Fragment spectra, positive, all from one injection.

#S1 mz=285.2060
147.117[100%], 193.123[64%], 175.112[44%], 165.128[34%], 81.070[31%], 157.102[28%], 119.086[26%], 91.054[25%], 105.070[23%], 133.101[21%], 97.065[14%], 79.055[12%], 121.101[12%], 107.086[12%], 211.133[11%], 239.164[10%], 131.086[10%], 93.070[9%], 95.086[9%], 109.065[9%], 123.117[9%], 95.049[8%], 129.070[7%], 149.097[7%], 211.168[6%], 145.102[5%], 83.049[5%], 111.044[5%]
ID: C16H29O4+; most likely C16H28O4 as [M+H]+. No structure assigned. Estimated probability 0.80. Observed at 697 s.
Possible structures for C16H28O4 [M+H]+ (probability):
  CCOC(=O)C=CCCCCCCCCC(=O)OCC (in silico) 0.15
  diethyl 6-methylideneundecanedioate, C=C(CCCCC(=O)OCC)CCCCC(=O)OCC 0.08
  none of these 0.77
Peak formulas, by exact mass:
  79.055 C6H7+
  81.070 C6H9+
  83.049 C5H7O+
  91.054 C7H7+
  93.070 C7H9+
  95.049 C6H7O+
  95.086 C7H11+
  97.065 C6H9O+
  105.070 C8H9+
  107.086 C8H11+
  109.065 C7H9O+
  111.044 C6H7O2+
  119.086 C9H11+
  121.101 C9H13+
  123.117 C9H15+
  129.070 C10H9+
  131.086 C10H11+
  133.101 C10H13+
  145.102 C11H13+
  147.117 C11H15+
  149.097 C10H13O+
  165.128 C11H17O+
  211.133 C12H19O3+ (C4H10O lost)
  239.164 C14H23O3+ (C2H6O lost)

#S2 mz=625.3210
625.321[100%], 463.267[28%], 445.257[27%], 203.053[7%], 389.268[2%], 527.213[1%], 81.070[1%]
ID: C30H50NaO12+; most likely C30H50O12 as [M+Na]+. No structure assigned. Class: Fatty Acyls. Estimated probability 0.94. Observed at 698 s.
Possible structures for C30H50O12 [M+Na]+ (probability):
  CCC=CCC=CCC=CCCCCCCCC(=O)OCC1(OC2OC(CO)C(O)C(O)C2O)OC(CO)C(O)C1O 0.12
  CCC=CCC=CCC=CCCCCCCCC(=O)OCC1OC(CO)(OC2OC(CO)C(O)C(O)C2O)C(O)C1O 0.08
  CCC=CCC=CCC=CCCCCCCCC(=O)OC1C(OC2OC(CO)C(O)C(O)C2O)OC(CO)C(O)C1O 0.06
  CCC=CCC=CCC=CCCCCCCCC(=O)OCC1OC(OC2(CO)OC(CO)C(O)C2O)C(O)C(O)C1O 0.05
  none of these 0.69
Peak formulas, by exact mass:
  81.070 C6H9+
  203.053 C6H12NaO6+
  445.257 C24H38NaO6+
  463.267 C24H40NaO7+
  527.213 C23H36NaO12+ (C7H14 lost)
  625.321 precursor

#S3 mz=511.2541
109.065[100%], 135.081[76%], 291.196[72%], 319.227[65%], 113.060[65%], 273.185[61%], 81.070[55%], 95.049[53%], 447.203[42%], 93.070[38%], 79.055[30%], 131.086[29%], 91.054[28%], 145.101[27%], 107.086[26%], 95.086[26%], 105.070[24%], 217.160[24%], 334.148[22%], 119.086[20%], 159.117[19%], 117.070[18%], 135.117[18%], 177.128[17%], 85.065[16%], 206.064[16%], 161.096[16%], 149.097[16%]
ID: Ion formula C26H39O10+; adduct and structure open. Estimated probability 0.98. Observed at 699 s.
Peak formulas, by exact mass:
  79.055 C6H7+
  81.070 C6H9+
  85.065 C5H9O+
  91.054 C7H7+
  93.070 C7H9+
  95.049 C6H7O+
  95.086 C7H11+
  105.070 C8H9+
  107.086 C8H11+
  109.065 C7H9O+
  113.060 C6H9O2+
  117.070 C9H9+
  119.086 C9H11+
  131.086 C10H11+
  135.081 C9H11O+
  135.117 C10H15+
  145.101 C11H13+
  149.097 C10H13O+
  159.117 C12H15+
  161.096 C11H13O+
  177.128 C12H17O+
  217.160 C15H21O+
  273.185 C18H25O2+
  291.196 C18H27O3+
  319.227 C20H31O3+
  447.203 C24H31O8+ (C2H8O2 lost)

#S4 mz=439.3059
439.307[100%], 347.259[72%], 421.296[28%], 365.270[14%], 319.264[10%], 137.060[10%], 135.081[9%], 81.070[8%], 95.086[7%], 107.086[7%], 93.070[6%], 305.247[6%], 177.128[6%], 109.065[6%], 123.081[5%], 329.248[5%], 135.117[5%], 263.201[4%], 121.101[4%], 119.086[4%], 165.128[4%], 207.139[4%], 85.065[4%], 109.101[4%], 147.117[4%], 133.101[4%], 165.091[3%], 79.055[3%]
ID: Ion formula C25H43O6+; adduct and structure open. Estimated probability 0.99. Observed at 710 s.
Peak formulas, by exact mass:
  79.055 C6H7+
  81.070 C6H9+
  85.065 C5H9O+
  93.070 C7H9+
  95.086 C7H11+
  107.086 C8H11+
  109.065 C7H9O+
  109.101 C8H13+
  119.086 C9H11+
  121.101 C9H13+
  123.081 C8H11O+
  133.101 C10H13+
  135.081 C9H11O+
  135.117 C10H15+
  137.060 C8H9O2+
  147.117 C11H15+
  165.091 C10H13O2+
  165.128 C11H17O+
  177.128 C12H17O+
  207.139 C13H19O2+
  263.201 C17H27O2+
  305.247 C20H33O2+
  319.264 C21H35O2+
  329.248 C22H33O2+
  347.259 C22H35O3+ (C3H8O3 lost)
  365.270 C22H37O4+ (C3H6O2 lost)
  421.296 C25H41O5+ (H2O lost)
  439.307 precursor

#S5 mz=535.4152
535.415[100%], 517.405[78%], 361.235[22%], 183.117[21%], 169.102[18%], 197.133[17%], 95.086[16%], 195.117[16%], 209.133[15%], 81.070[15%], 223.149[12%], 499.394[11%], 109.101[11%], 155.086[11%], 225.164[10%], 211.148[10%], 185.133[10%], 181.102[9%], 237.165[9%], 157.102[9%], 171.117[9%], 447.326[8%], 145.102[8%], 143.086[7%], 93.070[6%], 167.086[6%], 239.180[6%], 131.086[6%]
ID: Ion formula C36H55O3+; adduct and structure open. Estimated probability 0.99. Observed at 713 s.
Peak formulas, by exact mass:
  81.070 C6H9+
  93.070 C7H9+
  95.086 C7H11+
  109.101 C8H13+
  131.086 C10H11+
  143.086 C11H11+
  145.102 C11H13+
  155.086 C12H11+
  157.102 C12H13+
  167.086 C13H11+
  169.102 C13H13+
  171.117 C13H15+
  181.102 C14H13+
  183.117 C14H15+
  185.133 C14H17+
  195.117 C15H15+
  197.133 C15H17+
  209.133 C16H17+
  211.148 C16H19+
  223.149 C17H19+
  225.164 C17H21+
  237.165 C18H21+
  239.180 C18H23+
  447.326 C31H43O2+ (C5H12O lost)
  499.394 C36H51O+ (2 H2O lost)
  517.405 C36H53O2+ (H2O lost)
  535.415 precursor

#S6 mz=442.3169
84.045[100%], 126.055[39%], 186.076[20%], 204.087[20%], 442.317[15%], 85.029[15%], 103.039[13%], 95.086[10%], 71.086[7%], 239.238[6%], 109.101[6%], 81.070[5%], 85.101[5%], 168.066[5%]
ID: Ion formula C24H44NO6+; adduct and structure open. Estimated probability 1.00. Observed at 715 s.
Possible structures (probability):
  CCCCCCCCCCCCCCCC(=O)N(C(C)=O)C1C(O)OC(CO)C(O)C1O as [M+H-H2O]+ (in silico) 0.10
  CCCCCCCCCCCCCCCC(=O)OCC(O)COC(=O)C1CCC(=O)N1 as [M+H]+ 0.03
  none of these 0.87
Peak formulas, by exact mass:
  71.086 C5H11+
  81.070 C6H9+
  84.045 C4H6NO+
  85.029 C4H5O2+
  85.101 C6H13+
  95.086 C7H11+
  103.039 C4H7O3+
  109.101 C8H13+
  126.055 C6H8NO2+
  168.066 C8H10NO3+
  186.076 C8H12NO4+
  204.087 C8H14NO5+
  239.238 C16H31O+
  442.317 precursor

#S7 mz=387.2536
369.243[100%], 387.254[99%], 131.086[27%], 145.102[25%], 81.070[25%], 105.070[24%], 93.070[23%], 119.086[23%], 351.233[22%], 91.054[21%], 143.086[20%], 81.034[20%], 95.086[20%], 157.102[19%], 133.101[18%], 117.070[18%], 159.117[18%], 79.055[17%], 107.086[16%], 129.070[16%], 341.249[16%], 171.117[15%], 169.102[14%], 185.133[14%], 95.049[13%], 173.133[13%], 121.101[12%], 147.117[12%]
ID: Ion formula C24H35O4+; adduct and structure open. Estimated probability 1.00. Observed at 715 s.
Peak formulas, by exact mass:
  79.055 C6H7+
  81.034 C5H5O+
  81.070 C6H9+
  91.054 C7H7+
  93.070 C7H9+
  95.049 C6H7O+
  95.086 C7H11+
  105.070 C8H9+
  107.086 C8H11+
  117.070 C9H9+
  119.086 C9H11+
  121.101 C9H13+
  129.070 C10H9+
  131.086 C10H11+
  133.101 C10H13+
  143.086 C11H11+
  145.102 C11H13+
  147.117 C11H15+
  157.102 C12H13+
  159.117 C12H15+
  169.102 C13H13+
  171.117 C13H15+
  173.133 C13H17+
  185.133 C14H17+
  341.249 C23H33O2+ (CH2O2 lost)
  351.233 C24H31O2+ (2 H2O lost)
  369.243 C24H33O3+ (H2O lost)
  387.254 precursor

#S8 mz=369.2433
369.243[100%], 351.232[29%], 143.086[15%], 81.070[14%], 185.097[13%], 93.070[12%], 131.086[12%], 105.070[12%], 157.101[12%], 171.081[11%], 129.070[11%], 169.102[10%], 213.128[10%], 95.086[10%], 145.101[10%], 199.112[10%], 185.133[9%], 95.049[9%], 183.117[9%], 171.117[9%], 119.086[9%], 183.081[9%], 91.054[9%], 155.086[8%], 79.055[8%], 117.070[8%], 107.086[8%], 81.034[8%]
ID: Ion formula C24H33O3+; adduct and structure open. Estimated probability 0.99. Co-elutes with S7, which gives this ion as a fragment: possibly formed in the source. Observed at 715 s.
Peak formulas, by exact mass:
  79.055 C6H7+
  81.034 C5H5O+
  81.070 C6H9+
  91.054 C7H7+
  93.070 C7H9+
  95.049 C6H7O+
  95.086 C7H11+
  105.070 C8H9+
  107.086 C8H11+
  117.070 C9H9+
  119.086 C9H11+
  129.070 C10H9+
  131.086 C10H11+
  143.086 C11H11+
  145.101 C11H13+
  155.086 C12H11+
  157.101 C12H13+
  169.102 C13H13+
  171.081 C12H11O+
  171.117 C13H15+
  183.081 C13H11O+
  183.117 C14H15+
  185.097 C13H13O+
  185.133 C14H17+
  199.112 C14H15O+
  213.128 C15H17O+
  351.232 C24H31O2+ (H2O lost)
  369.243 precursor

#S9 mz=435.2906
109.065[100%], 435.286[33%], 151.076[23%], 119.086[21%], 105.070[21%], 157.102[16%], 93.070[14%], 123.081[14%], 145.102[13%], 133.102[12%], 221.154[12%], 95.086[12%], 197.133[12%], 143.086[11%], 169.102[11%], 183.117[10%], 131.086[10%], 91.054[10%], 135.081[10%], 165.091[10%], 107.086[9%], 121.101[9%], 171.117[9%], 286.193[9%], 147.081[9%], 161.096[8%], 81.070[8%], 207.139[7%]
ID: Best ion formula, uncertain: C29H39O3+. Estimated probability 0.77. Observed at 723 s.
Peak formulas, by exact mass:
  81.070 C6H9+
  91.054 C7H7+
  93.070 C7H9+
  95.086 C7H11+
  105.070 C8H9+
  107.086 C8H11+
  109.065 C7H9O+
  119.086 C9H11+
  121.101 C9H13+
  123.081 C8H11O+
  131.086 C10H11+
  133.102 C10H13+
  135.081 C9H11O+
  143.086 C11H11+
  145.102 C11H13+
  147.081 C10H11O+
  151.076 C9H11O2+
  157.102 C12H13+
  161.096 C11H13O+
  165.091 C10H13O2+
  169.102 C13H13+
  171.117 C13H15+
  183.117 C14H15+
  197.133 C15H17+
  207.139 C13H19O2+
  221.154 C14H21O2+
  435.286 precursor

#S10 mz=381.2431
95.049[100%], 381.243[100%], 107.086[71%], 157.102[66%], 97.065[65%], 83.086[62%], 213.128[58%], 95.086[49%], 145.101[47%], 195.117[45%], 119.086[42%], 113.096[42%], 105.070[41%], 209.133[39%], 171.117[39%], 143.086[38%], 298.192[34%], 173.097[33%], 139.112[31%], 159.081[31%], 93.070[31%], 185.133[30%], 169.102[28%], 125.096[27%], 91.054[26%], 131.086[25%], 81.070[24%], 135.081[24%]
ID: Ion formula C25H33O3+; adduct and structure open. Estimated probability 0.98. Observed at 730 s.
Peak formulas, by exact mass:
  81.070 C6H9+
  83.086 C6H11+
  91.054 C7H7+
  93.070 C7H9+
  95.049 C6H7O+
  95.086 C7H11+
  97.065 C6H9O+
  105.070 C8H9+
  107.086 C8H11+
  113.096 C7H13O+
  119.086 C9H11+
  125.096 C8H13O+
  131.086 C10H11+
  135.081 C9H11O+
  139.112 C9H15O+
  143.086 C11H11+
  145.101 C11H13+
  157.102 C12H13+
  159.081 C11H11O+
  169.102 C13H13+
  171.117 C13H15+
  173.097 C12H13O+
  185.133 C14H17+
  195.117 C15H15+
  209.133 C16H17+
  213.128 C15H17O+
  298.192 C20H26O2+•
  381.243 precursor

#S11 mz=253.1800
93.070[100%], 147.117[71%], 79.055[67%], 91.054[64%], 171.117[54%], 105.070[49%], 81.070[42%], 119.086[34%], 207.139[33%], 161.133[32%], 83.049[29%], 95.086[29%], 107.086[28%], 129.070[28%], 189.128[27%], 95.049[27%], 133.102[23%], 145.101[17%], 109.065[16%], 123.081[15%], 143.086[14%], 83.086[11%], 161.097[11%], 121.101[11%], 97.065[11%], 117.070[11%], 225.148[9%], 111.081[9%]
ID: Ion formula C15H25O3+; adduct and structure open. Estimated probability 1.00. Observed at 732 s.
Peak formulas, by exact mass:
  79.055 C6H7+
  81.070 C6H9+
  83.049 C5H7O+
  83.086 C6H11+
  91.054 C7H7+
  93.070 C7H9+
  95.049 C6H7O+
  95.086 C7H11+
  97.065 C6H9O+
  105.070 C8H9+
  107.086 C8H11+
  109.065 C7H9O+
  111.081 C7H11O+
  117.070 C9H9+
  119.086 C9H11+
  121.101 C9H13+
  123.081 C8H11O+
  129.070 C10H9+
  133.102 C10H13+
  147.117 C11H15+
  161.133 C12H17+ (C3H8O3 lost)
  171.117 C13H15+ (C2H10O3 lost)
  189.128 C13H17O+ (C2H8O2 lost)
  207.139 C13H19O2+ (C2H6O lost)
  225.148 C13H21O3+ (C2H4 lost)

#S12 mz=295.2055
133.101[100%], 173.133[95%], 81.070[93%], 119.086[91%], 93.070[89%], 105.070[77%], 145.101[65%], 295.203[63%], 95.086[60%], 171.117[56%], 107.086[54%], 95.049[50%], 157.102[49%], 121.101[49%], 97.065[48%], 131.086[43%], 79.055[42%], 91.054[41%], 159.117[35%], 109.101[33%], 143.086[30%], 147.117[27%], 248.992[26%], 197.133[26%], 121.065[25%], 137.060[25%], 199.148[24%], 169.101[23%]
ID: Unknown. Observed at 735 s.

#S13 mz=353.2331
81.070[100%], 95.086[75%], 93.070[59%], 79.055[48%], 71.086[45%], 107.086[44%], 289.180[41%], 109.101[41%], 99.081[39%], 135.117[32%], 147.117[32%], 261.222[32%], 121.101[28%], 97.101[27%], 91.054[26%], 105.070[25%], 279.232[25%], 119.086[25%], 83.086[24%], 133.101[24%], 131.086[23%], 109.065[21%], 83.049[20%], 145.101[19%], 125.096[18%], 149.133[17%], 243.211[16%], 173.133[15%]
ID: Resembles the [M+H]+ spectrum of FA 20:3;O2 (m/z 339.2530); the precursor differs by +O -H2. So [M+H]+ of C20H32O5. The scaffold is a hypothesis. Observed at 735 s.
Peak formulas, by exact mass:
  71.086 C5H11+
  79.055 C6H7+
  81.070 C6H9+
  83.049 C5H7O+
  83.086 C6H11+
  91.054 C7H7+
  93.070 C7H9+
  95.086 C7H11+
  97.101 C7H13+
  99.081 C6H11O+
  105.070 C8H9+
  107.086 C8H11+
  109.065 C7H9O+
  109.101 C8H13+
  119.086 C9H11+
  121.101 C9H13+
  125.096 C8H13O+
  131.086 C10H11+
  133.101 C10H13+
  135.117 C10H15+
  145.101 C11H13+
  147.117 C11H15+
  149.133 C11H17+
  173.133 C13H17+

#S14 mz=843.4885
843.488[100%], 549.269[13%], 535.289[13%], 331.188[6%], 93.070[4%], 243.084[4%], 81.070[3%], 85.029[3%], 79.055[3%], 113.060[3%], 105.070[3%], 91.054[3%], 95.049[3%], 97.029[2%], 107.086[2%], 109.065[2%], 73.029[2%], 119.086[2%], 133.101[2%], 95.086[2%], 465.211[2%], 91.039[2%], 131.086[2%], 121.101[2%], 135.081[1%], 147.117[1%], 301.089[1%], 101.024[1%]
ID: C45H72NaO13+; most likely C45H72O13 as [M+Na]+. No structure assigned. Estimated probability 0.92. Observed at 737 s.
Peak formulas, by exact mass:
  73.029 C3H5O2+
  79.055 C6H7+
  81.070 C6H9+
  85.029 C4H5O2+
  91.039 C3H7O3+
  91.054 C7H7+
  93.070 C7H9+
  95.049 C6H7O+
  95.086 C7H11+
  97.029 C5H5O2+
  101.024 C4H5O3+
  105.070 C8H9+
  107.086 C8H11+
  109.065 C7H9O+
  113.060 C6H9O2+
  119.086 C9H11+
  121.101 C9H13+
  131.086 C10H11+
  133.101 C10H13+
  135.081 C9H11O+
  147.117 C11H15+
  243.084 C9H16NaO6+
  301.089 C11H18NaO8+
  331.188 C18H28NaO4+
  843.488 precursor

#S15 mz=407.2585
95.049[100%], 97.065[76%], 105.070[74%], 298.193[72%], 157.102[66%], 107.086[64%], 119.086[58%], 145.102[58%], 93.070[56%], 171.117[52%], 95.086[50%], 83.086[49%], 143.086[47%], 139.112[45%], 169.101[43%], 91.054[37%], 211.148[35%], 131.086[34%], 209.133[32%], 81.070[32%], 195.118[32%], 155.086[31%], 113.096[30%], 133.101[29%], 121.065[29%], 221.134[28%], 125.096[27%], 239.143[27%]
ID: Best ion formula, uncertain: C27H35O3+. Estimated probability 0.81. Observed at 739 s.
Peak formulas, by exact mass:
  81.070 C6H9+
  83.086 C6H11+
  91.054 C7H7+
  93.070 C7H9+
  95.049 C6H7O+
  95.086 C7H11+
  97.065 C6H9O+
  105.070 C8H9+
  107.086 C8H11+
  113.096 C7H13O+
  119.086 C9H11+
  121.065 C8H9O+
  125.096 C8H13O+
  131.086 C10H11+
  133.101 C10H13+
  139.112 C9H15O+
  143.086 C11H11+
  145.102 C11H13+
  155.086 C12H11+
  157.102 C12H13+
  169.101 C13H13+
  171.117 C13H15+
  195.118 C15H15+
  209.133 C16H17+
  211.148 C16H19+
  239.143 C17H19O+
  298.193 C20H26O2+•

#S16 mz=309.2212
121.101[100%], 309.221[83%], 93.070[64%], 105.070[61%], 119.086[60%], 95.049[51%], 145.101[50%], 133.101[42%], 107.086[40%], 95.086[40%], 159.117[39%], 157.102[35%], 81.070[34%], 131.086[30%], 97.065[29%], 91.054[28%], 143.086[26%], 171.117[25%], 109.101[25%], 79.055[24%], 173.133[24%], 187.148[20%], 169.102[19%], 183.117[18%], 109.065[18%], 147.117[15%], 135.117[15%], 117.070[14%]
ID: Ion formula C22H29O+; adduct and structure open. Estimated probability 0.97. Observed at 746 s.
Peak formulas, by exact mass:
  79.055 C6H7+
  81.070 C6H9+
  91.054 C7H7+
  93.070 C7H9+
  95.049 C6H7O+
  95.086 C7H11+
  97.065 C6H9O+
  105.070 C8H9+
  107.086 C8H11+
  109.065 C7H9O+
  109.101 C8H13+
  117.070 C9H9+
  119.086 C9H11+
  121.101 C9H13+
  131.086 C10H11+
  133.101 C10H13+
  135.117 C10H15+
  143.086 C11H11+
  145.101 C11H13+
  147.117 C11H15+
  157.102 C12H13+
  159.117 C12H15+
  169.102 C13H13+
  171.117 C13H15+
  173.133 C13H17+
  183.117 C14H15+
  187.148 C14H19+
  309.221 precursor

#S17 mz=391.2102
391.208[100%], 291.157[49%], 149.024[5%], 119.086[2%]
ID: C20H32NaO6+; most likely C20H32O6 as [M+Na]+. No structure assigned. Estimated probability 0.98. Observed at 747 s.
Peak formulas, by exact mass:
  119.086 C9H11+
  149.024 C8H5O3+
  291.157 C15H24NaO4+
  391.208 precursor

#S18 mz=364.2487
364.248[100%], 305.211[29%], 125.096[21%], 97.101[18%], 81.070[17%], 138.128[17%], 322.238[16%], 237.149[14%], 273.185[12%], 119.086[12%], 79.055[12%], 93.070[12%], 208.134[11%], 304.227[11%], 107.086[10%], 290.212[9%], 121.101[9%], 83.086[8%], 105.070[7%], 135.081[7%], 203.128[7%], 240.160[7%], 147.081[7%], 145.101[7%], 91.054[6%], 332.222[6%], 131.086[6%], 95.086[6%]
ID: Ion formula C21H34NO4+; adduct and structure open. Estimated probability 0.96. Observed at 749 s.
Peak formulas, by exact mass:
  79.055 C6H7+
  81.070 C6H9+
  83.086 C6H11+
  91.054 C7H7+
  93.070 C7H9+
  95.086 C7H11+
  97.101 C7H13+
  105.070 C8H9+
  107.086 C8H11+
  119.086 C9H11+
  121.101 C9H13+
  125.096 C8H13O+
  131.086 C10H11+
  135.081 C9H11O+
  138.128 C9H16N+
  145.101 C11H13+
  147.081 C10H11O+
  203.128 C10H19O4+
  208.134 C12H18NO2+
  237.149 C14H21O3+
  240.160 C13H22NO3+
  273.185 C18H25O2+ (C3H9NO2 lost)
  290.212 C18H28NO2+ (C3H6O2 lost)
  304.227 C19H30NO2+ (C2H4O2 lost)
  305.211 C19H29O3+ (C2H5NO lost)
  322.238 C19H32NO3+ (C2H2O lost)
  332.222 C20H30NO3+ (CH4O lost)
  364.248 precursor

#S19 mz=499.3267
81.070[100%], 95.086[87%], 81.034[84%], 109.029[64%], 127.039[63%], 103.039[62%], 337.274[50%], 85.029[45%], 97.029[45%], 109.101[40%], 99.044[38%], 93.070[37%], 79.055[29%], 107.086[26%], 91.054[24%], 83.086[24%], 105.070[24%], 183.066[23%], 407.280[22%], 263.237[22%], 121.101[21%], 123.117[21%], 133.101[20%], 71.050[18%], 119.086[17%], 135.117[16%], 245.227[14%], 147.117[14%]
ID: Best ion formula, uncertain: C27H47O8+. Estimated probability 0.77. Observed at 750 s.
Peak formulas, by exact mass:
  71.050 C4H7O+
  79.055 C6H7+
  81.034 C5H5O+
  81.070 C6H9+
  83.086 C6H11+
  85.029 C4H5O2+
  91.054 C7H7+
  93.070 C7H9+
  95.086 C7H11+
  97.029 C5H5O2+
  99.044 C5H7O2+
  103.039 C4H7O3+
  105.070 C8H9+
  107.086 C8H11+
  109.029 C6H5O2+
  109.101 C8H13+
  119.086 C9H11+
  121.101 C9H13+
  123.117 C9H15+
  127.039 C6H7O3+
  133.101 C10H13+
  135.117 C10H15+
  147.117 C11H15+
  183.066 C9H11O4+
  245.227 C18H29+
  263.237 C18H31O+
  337.274 C21H37O3+
  407.280 C24H39O5+ (C3H8O3 lost)

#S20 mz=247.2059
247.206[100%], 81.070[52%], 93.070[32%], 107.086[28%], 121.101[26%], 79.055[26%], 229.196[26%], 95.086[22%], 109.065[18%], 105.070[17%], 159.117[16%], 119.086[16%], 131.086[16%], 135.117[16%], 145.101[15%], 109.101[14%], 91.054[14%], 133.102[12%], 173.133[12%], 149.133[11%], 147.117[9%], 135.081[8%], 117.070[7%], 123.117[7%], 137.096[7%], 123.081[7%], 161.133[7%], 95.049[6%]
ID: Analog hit: 2-Methyl-6-methylidene-9-propan-2-yl-11-oxatricyclo[6.2.1.01,5]undecan-8-ol | C=C1CC2(O)OC3(CC2C(C)C)C(C)CCC13 | [M+H-H2O]+ | delta +28.0313 | +C2H4. Ion formula C17H27O+. The formula is firmer than the structure. Observed at 750 s.
Peak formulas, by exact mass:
  79.055 C6H7+
  81.070 C6H9+
  91.054 C7H7+
  93.070 C7H9+
  95.086 C7H11+
  105.070 C8H9+
  107.086 C8H11+
  109.065 C7H9O+
  109.101 C8H13+
  117.070 C9H9+
  119.086 C9H11+
  121.101 C9H13+
  123.081 C8H11O+
  123.117 C9H15+
  131.086 C10H11+
  133.102 C10H13+
  135.081 C9H11O+
  135.117 C10H15+
  137.096 C9H13O+
  145.101 C11H13+
  147.117 C11H15+
  149.133 C11H17+ (C6H10O lost)
  159.117 C12H15+ (C5H12O lost)
  161.133 C12H17+ (C5H10O lost)
  173.133 C13H17+ (C4H10O lost)
  229.196 C17H25+ (H2O lost)
  247.206 precursor

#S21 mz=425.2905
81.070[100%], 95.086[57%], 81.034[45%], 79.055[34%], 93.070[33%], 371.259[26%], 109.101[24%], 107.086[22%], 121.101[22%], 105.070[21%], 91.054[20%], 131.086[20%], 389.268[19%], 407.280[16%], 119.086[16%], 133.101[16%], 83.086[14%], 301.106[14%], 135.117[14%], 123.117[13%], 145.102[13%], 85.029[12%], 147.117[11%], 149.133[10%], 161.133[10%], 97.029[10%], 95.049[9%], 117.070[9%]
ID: Ion formula C24H41O6+; adduct and structure open. Estimated probability 0.99. Observed at 751 s.
Peak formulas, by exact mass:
  79.055 C6H7+
  81.034 C5H5O+
  81.070 C6H9+
  83.086 C6H11+
  85.029 C4H5O2+
  91.054 C7H7+
  93.070 C7H9+
  95.049 C6H7O+
  95.086 C7H11+
  97.029 C5H5O2+
  105.070 C8H9+
  107.086 C8H11+
  109.101 C8H13+
  117.070 C9H9+
  119.086 C9H11+
  121.101 C9H13+
  123.117 C9H15+
  131.086 C10H11+
  133.101 C10H13+
  135.117 C10H15+
  145.102 C11H13+
  147.117 C11H15+
  149.133 C11H17+
  161.133 C12H17+
  371.259 C24H35O3+ (3 H2O lost)
  389.268 C24H37O4+ (2 H2O lost)
  407.280 C24H39O5+ (H2O lost)

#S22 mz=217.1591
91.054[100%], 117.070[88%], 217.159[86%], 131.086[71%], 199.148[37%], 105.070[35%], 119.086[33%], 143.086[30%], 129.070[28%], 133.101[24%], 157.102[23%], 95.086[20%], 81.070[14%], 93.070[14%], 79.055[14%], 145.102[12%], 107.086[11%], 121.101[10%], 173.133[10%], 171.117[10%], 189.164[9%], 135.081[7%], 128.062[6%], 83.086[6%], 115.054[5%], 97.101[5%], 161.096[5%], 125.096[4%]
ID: Ion formula C15H21O+; adduct and structure open. Estimated probability 1.00. Observed at 752 s.
Peak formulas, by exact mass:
  79.055 C6H7+
  81.070 C6H9+
  83.086 C6H11+
  91.054 C7H7+
  93.070 C7H9+
  95.086 C7H11+
  97.101 C7H13+
  105.070 C8H9+
  107.086 C8H11+
  115.054 C9H7+
  117.070 C9H9+
  119.086 C9H11+ (C6H10O lost)
  121.101 C9H13+ (C6H8O lost)
  125.096 C8H13O+ (C7H8 lost)
  129.070 C10H9+ (C5H12O lost)
  131.086 C10H11+ (C5H10O lost)
  133.101 C10H13+ (C5H8O lost)
  135.081 C9H11O+ (C6H10 lost)
  143.086 C11H11+ (C4H10O lost)
  145.102 C11H13+ (C4H8O lost)
  157.102 C12H13+ (C3H8O lost)
  161.096 C11H13O+ (C4H8 lost)
  171.117 C13H15+ (C2H6O lost)
  173.133 C13H17+ (C2H4O lost)
  189.164 C14H21+ (CO lost)
  199.148 C15H19+ (H2O lost)
  217.159 precursor

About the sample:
Species named by the depositors: Solanum lycopersicum
Acquired on: Q Exactive
Preparation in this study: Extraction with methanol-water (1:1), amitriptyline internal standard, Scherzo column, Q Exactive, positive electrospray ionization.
Sample: extract: methanol-water (1:1); material: soil; method: Scherzo column, positive ESI, Q Exactive
Project: Tomato Endophyte Positive Mode
Keywords: Tomato, Endophyte
